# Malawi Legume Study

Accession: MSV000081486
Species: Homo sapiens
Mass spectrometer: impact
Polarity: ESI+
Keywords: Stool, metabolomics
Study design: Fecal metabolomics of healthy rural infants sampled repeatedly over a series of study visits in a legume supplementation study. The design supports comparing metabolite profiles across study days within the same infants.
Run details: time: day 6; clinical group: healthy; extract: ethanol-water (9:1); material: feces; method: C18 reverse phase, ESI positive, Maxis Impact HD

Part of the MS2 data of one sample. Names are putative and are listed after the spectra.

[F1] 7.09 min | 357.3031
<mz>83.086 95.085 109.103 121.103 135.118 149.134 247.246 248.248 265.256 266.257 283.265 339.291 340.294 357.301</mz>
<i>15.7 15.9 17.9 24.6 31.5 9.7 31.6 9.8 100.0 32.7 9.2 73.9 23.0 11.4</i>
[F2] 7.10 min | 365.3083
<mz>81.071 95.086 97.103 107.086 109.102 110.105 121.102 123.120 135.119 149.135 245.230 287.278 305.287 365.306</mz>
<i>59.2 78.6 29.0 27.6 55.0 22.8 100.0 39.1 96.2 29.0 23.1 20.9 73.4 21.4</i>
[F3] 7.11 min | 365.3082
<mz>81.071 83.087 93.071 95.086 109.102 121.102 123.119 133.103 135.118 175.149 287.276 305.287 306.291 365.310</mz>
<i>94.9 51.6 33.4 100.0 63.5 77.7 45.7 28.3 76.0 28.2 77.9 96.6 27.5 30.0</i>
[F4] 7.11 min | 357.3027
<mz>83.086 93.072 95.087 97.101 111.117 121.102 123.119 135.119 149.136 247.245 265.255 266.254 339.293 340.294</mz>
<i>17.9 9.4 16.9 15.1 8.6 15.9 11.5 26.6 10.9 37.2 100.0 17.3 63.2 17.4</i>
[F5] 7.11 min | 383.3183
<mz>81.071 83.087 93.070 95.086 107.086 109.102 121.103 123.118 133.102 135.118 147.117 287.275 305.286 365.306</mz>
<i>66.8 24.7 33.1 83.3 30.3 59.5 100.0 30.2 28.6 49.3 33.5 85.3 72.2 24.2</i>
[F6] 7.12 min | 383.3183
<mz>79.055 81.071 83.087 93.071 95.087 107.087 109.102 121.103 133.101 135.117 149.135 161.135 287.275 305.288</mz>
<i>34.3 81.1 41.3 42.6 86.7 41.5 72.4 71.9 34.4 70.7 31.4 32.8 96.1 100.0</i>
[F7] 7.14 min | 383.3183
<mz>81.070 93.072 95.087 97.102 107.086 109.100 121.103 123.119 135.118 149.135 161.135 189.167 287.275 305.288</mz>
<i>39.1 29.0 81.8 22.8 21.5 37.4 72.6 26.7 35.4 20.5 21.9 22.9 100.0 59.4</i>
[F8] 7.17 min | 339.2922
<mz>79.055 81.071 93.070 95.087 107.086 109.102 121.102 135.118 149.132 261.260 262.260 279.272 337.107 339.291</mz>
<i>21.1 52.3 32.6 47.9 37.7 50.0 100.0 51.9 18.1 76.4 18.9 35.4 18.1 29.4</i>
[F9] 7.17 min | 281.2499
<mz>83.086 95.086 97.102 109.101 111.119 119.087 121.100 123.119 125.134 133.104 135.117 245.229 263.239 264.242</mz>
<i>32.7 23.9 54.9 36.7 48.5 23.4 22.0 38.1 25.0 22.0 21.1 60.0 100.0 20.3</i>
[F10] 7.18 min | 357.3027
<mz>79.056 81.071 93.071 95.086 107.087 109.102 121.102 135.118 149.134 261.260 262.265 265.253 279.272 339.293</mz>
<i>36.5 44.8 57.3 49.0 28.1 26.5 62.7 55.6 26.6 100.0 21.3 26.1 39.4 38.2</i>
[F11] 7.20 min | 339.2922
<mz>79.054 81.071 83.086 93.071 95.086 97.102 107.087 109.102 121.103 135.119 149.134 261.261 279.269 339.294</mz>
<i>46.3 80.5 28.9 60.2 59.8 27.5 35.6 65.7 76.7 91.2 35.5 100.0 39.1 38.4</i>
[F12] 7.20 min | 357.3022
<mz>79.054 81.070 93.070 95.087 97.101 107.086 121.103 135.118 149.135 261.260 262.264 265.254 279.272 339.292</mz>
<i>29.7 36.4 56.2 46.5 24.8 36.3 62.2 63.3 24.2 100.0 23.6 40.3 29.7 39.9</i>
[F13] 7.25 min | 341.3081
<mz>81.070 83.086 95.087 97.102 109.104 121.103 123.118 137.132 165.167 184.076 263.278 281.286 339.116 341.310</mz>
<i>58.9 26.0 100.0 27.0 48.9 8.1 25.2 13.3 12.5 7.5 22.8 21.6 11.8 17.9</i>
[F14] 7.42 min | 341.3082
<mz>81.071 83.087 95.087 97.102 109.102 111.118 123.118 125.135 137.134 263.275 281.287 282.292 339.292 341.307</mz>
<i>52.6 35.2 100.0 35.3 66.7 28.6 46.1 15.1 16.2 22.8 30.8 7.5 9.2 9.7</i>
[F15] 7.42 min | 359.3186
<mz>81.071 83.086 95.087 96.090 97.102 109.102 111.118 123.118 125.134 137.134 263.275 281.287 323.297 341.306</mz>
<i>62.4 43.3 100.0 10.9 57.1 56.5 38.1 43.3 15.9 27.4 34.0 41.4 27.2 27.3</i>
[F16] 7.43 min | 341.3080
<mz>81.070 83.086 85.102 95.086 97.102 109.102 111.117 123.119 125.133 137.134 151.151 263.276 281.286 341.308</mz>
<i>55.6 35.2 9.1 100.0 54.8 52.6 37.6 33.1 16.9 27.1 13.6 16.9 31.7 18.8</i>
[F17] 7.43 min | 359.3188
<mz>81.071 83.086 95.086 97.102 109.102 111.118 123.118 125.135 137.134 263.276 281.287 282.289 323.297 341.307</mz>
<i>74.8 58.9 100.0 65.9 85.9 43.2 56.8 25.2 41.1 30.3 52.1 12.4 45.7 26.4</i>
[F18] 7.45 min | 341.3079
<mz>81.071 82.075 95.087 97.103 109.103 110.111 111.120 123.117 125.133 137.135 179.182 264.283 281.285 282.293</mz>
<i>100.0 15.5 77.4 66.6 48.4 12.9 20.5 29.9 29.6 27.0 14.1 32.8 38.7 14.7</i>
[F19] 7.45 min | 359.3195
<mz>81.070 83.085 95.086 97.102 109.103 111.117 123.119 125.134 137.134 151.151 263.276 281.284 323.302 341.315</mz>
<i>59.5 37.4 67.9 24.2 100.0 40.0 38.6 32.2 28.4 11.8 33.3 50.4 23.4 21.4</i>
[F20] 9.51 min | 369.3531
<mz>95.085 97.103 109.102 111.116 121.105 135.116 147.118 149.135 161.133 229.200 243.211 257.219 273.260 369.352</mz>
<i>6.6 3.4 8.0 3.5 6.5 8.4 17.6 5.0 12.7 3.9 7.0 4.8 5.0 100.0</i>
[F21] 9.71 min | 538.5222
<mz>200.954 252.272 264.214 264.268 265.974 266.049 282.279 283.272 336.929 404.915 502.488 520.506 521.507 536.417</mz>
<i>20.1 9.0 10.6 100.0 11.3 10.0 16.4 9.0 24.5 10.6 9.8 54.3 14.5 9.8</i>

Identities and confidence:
F1 (357.3031): MG 18:1, C21H40O4, [M+H]+ (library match).
Peaks: 357.301 C21H41O4+ precursor | 339.291 C21H39O3+ loss of H2O | 283.265 C18H35O2+ loss of C3H6O2 | 265.256 C18H33O+ loss of C3H8O3 | 247.246 C18H31+ loss of C3H10O4 | 149.134 C11H17+ | 135.118 C10H15+ | 121.103 C9H13+ | 109.103 C8H13+ | 83.086 C6H11+
F2 (365.3083): Ion formula C23H41O3+; adduct and structure open.
Peaks: 365.306 C23H41O3+ precursor | 305.287 C21H37O+ loss of C2H4O2 | 245.230 C18H29+ loss of C5H12O3 | 121.102 C9H13+ | 109.102 C8H13+ | 107.086 C8H11+ | 97.103 C7H13+ | 95.086 C7H11+ | 81.071 C6H9+
F3 (365.3082): Ion formula C23H41O3+; adduct and structure open. Estimated probability 1.00.
Peaks: 365.310 C23H41O3+ precursor | 305.287 C21H37O+ loss of C2H4O2 | 287.276 C21H35+ loss of C2H6O3 | 175.149 C13H19+ loss of C10H22O3 | 135.118 C10H15+ | 133.103 C10H13+ | 123.119 C9H15+ | 121.102 C9H13+ | 109.102 C8H13+ | 95.086 C7H11+ | 93.071 C7H9+ | 83.087 C6H11+ | 81.071 C6H9+
F4 (357.3027): [M+H]+ of C21H40O4. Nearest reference: MG 18:1; the fit is partial.
Peaks: 339.293 C21H39O3+ loss of H2O | 265.255 C18H33O+ loss of C3H8O3 | 247.245 C18H31+ loss of C3H10O4 | 135.119 C10H15+ | 123.119 C9H15+ | 121.102 C9H13+ | 111.117 C8H15+ | 97.101 C7H13+ | 95.087 C7H11+ | 83.086 C6H11+
F5 (383.3183): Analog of Avocadene 2-acetate (C=CCCCCCCCCCCCC(O)CC(CO)OC(C)=O); mass difference +54.0470, +C4H6. (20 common, 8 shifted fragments) Ion C23H43O4+, neutral C23H42O4. Treat the relationship as a lead only.
Peaks: 305.286 C21H37O+ loss of C2H6O3 | 287.275 C21H35+ loss of C2H8O4 | 147.117 C11H15+ | 135.118 C10H15+ | 133.102 C10H13+ | 123.118 C9H15+ | 121.103 C9H13+ | 109.102 C8H13+ | 107.086 C8H11+ | 95.086 C7H11+ | 93.070 C7H9+ | 83.087 C6H11+ | 81.071 C6H9+
F6 (383.3183): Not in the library, but it fragments like Avocadene 1-acetate (C=CCCCCCCCCCCCC(O)CC(O)COC(C)=O) offset by +54.0470 = +C4H6. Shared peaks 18, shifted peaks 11. Formula C23H42O4, [M+H]+. The scaffold is a hypothesis.
Peaks: 305.288 C21H37O+ loss of C2H6O3 | 287.275 C21H35+ loss of C2H8O4 | 161.135 C12H17+ | 149.135 C11H17+ | 135.117 C10H15+ | 133.101 C10H13+ | 121.103 C9H13+ | 109.102 C8H13+ | 107.087 C8H11+ | 95.087 C7H11+ | 93.071 C7H9+ | 83.087 C6H11+ | 81.071 C6H9+ | 79.055 C6H7+
F7 (383.3183): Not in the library, but it fragments like Avocadene 2-acetate (C=CCCCCCCCCCCCC(O)CC(CO)OC(C)=O) offset by +54.0470 = +C4H6. 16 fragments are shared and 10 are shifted. That gives C23H42O4 ([M+H]+). Treat the relationship as a lead only.
Peaks: 305.288 C21H37O+ loss of C2H6O3 | 287.275 C21H35+ loss of C2H8O4 | 161.135 C12H17+ | 135.118 C10H15+ | 123.119 C9H15+ | 121.103 C9H13+ | 107.086 C8H11+ | 97.102 C7H13+ | 95.087 C7H11+ | 93.072 C7H9+ | 81.070 C6H9+
F8 (339.2922): Ion formula C21H39O3+; adduct and structure open. Likely class: Fatty Acyls.
Peaks: 339.291 C21H39O3+ precursor | 261.260 C19H33+ loss of C2H6O3 | 135.118 C10H15+ | 121.102 C9H13+ | 109.102 C8H13+ | 107.086 C8H11+ | 95.087 C7H11+ | 93.070 C7H9+ | 81.071 C6H9+ | 79.055 C6H7+
F9 (281.2499): Ion formula C18H33O2+; adduct and structure open. Likely class: Fatty Acyls. Estimated probability 1.00.
Peaks: 263.239 C18H31O+ loss of H2O | 245.229 C18H29+ loss of 2 H2O | 135.117 C10H15+ loss of C8H18O2 | 125.134 C9H17+ loss of C9H16O2 | 119.087 C9H11+ loss of C9H22O2 | 111.119 C8H15+ loss of C10H18O2 | 109.101 C8H13+ loss of C10H20O2 | 97.102 C7H13+ loss of C11H20O2 | 95.086 C7H11+ loss of C11H22O2 | 83.086 C6H11+ loss of C12H22O2
F10 (357.3027): C21H41O4+; most likely C21H40O4 as [M+H]+. No structure assigned.
Peaks: 339.293 C21H39O3+ loss of H2O | 279.272 C19H35O+ loss of C2H6O3 | 265.253 C18H33O+ loss of C3H8O3 | 261.260 C19H33+ loss of C2H8O4 | 149.134 C11H17+ | 135.118 C10H15+ | 121.102 C9H13+ | 109.102 C8H13+ | 107.087 C8H11+ | 95.086 C7H11+ | 93.071 C7H9+ | 81.071 C6H9+ | 79.056 C6H7+
F11 (339.2922): Ion formula C21H39O3+; adduct and structure open. Estimated probability 1.00.
Peaks: 339.294 C21H39O3+ precursor | 279.269 C19H35O+ loss of C2H4O2 | 261.261 C19H33+ loss of C2H6O3 | 149.134 C11H17+ loss of C10H22O3 | 135.119 C10H15+ | 121.103 C9H13+ | 109.102 C8H13+ | 107.087 C8H11+ | 97.102 C7H13+ | 95.086 C7H11+ | 93.071 C7H9+ | 83.086 C6H11+ | 81.071 C6H9+ | 79.054 C6H7+
F12 (357.3022): C21H41O4+; most likely C21H40O4 as [M+H]+. No structure assigned.
Peaks: 339.292 C21H39O3+ loss of H2O | 279.272 C19H35O+ loss of C2H6O3 | 265.254 C18H33O+ loss of C3H8O3 | 261.260 C19H33+ loss of C2H8O4 | 135.118 C10H15+ | 121.103 C9H13+ | 107.086 C8H11+ | 97.101 C7H13+ | 95.087 C7H11+ | 93.070 C7H9+ | 81.070 C6H9+ | 79.054 C6H7+
F13 (341.3081): Ion formula C21H41O3+; adduct and structure open.
Peaks: 341.310 C21H41O3+ precursor | 281.286 C19H37O+ loss of C2H4O2 | 137.132 C10H17+ | 123.118 C9H15+ | 121.103 C9H13+ | 97.102 C7H13+ | 95.087 C7H11+ | 83.086 C6H11+ | 81.070 C6H9+
F14 (341.3082): Ion formula C21H41O3+; adduct and structure open. Estimated probability 0.99.
Peaks: 341.307 C21H41O3+ precursor | 281.287 C19H37O+ loss of C2H4O2 | 263.275 C19H35+ loss of C2H6O3 | 137.134 C10H17+ | 125.135 C9H17+ | 123.118 C9H15+ | 111.118 C8H15+ | 109.102 C8H13+ | 97.102 C7H13+ | 95.087 C7H11+ | 83.087 C6H11+ | 81.071 C6H9+
F15 (359.3186): Level 3: related to the [M+H]+ ion of 2,4-dihydroxyheptadecyl acetate, CCCCCCCCCCCCCC(O)CC(O)COC(C)=O, with +C2H4 (+28.0313 Da). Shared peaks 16, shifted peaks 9. Formula C21H42O4, [M+H]+. Likely change: C2H4 more (chain two carbons longer, or two methyls). The formula is firmer than the structure.
Peaks: 341.306 C21H41O3+ loss of H2O | 281.287 C19H37O+ loss of C2H6O3 | 263.275 C19H35+ loss of C2H8O4 | 137.134 C10H17+ | 125.134 C9H17+ | 123.118 C9H15+ | 111.118 C8H15+ | 109.102 C8H13+ | 97.102 C7H13+ | 95.087 C7H11+ | 83.086 C6H11+ | 81.071 C6H9+
F16 (341.3080): Level 3: related to the [M+H-H2O]+ ion of Avocadene 1-acetate, C=CCCCCCCCCCCCC(O)CC(O)COC(C)=O, with +C2H6 (+30.0470 Da). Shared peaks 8, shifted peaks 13. That gives C21H41O3+. The formula is firmer than the structure. Possibly an in-source product of F15.
Peaks: 341.308 C21H41O3+ precursor | 281.286 C19H37O+ loss of C2H4O2 | 263.276 C19H35+ loss of C2H6O3 | 137.134 C10H17+ | 125.133 C9H17+ | 123.119 C9H15+ | 111.117 C8H15+ | 109.102 C8H13+ | 97.102 C7H13+ | 95.086 C7H11+ | 83.086 C6H11+ | 81.070 C6H9+
F17 (359.3188): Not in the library, but it fragments like Avocadene 1-acetate (C=CCCCCCCCCCCCC(O)CC(O)COC(C)=O) offset by +30.0470 = +C2H6. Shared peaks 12, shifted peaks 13. So [M+H]+ of C21H42O4. The formula is firmer than the structure.
Peaks: 341.307 C21H41O3+ loss of H2O | 323.297 C21H39O2+ loss of 2 H2O | 281.287 C19H37O+ loss of C2H6O3 | 263.276 C19H35+ loss of C2H8O4 | 137.134 C10H17+ | 125.135 C9H17+ | 123.118 C9H15+ | 111.118 C8H15+ | 109.102 C8H13+ | 97.102 C7H13+ | 95.086 C7H11+ | 83.086 C6H11+ | 81.071 C6H9+
F18 (341.3079): Ion formula C21H41O3+; adduct and structure open. Estimated probability 0.99.
Peaks: 281.285 C19H37O+ loss of C2H4O2 | 179.182 C13H23+ loss of C8H18O3 | 125.133 C9H17+ | 123.117 C9H15+ | 109.103 C8H13+ | 95.087 C7H11+ | 81.071 C6H9+
F19 (359.3195): C21H43O4+; most likely C21H42O4 as [M+H]+. No structure assigned.
Peaks: 281.284 C19H37O+ loss of C2H6O3 | 263.276 C19H35+ loss of C2H8O4 | 137.134 C10H17+ | 125.134 C9H17+ | 111.117 C8H15+ | 109.103 C8H13+ | 97.102 C7H13+ | 95.086 C7H11+ | 83.085 C6H11+ | 81.070 C6H9+
Possible structures for C21H42O4 [M+H]+ (probability): CCCCCCCCCCCCCCCC(O)CC(O)COC(C)=O (in silico): 0.15 | none of these: 0.85
F20 (369.3531): Ion formula C27H45+; adduct and structure open.
Peaks: 369.352 C27H45+ precursor | 273.260 C20H33+ loss of C7H12 | 243.211 C18H27+ loss of C9H18 | 161.133 C12H17+ | 147.118 C11H15+ | 109.102 C8H13+ | 97.103 C7H13+ | 95.085 C7H11+
Possible structures (probability): Cholesterol, CC(C)CCCC(C)C1CCC2C3CC=C4CC(O)CCC4(C)C3CCC12C as [M+H-H2O]+: 0.10 | CC(C)CCCC(C)C1CCC2C3CC(O)C4=CCCCC4(C)C3CCC12C as [M+H-H2O]+: 0.05 | CC(C)C(C)CCCC1CCC2C3CC=C4CC(O)CCC4(C)C3CCC12C as [M+H-H2O]+: 0.05 | Allocholesterol, CC(C)CCCC(C)C1CCC2C3CCC4=CC(O)CCC4(C)C3CCC12C as [M+H-H2O]+: 0.04 | CC(C)=CCCC(C)C1CCC2C3CC=C4CCCCC4(C)C3CCC12C as [M+H]+: 0.04 | none of these: 0.72
F21 (538.5222): Level 3: Cer 18:1;O2/16:0 | C34H67NO3 | [M+H]+.
Peaks: 252.272 C17H34N+
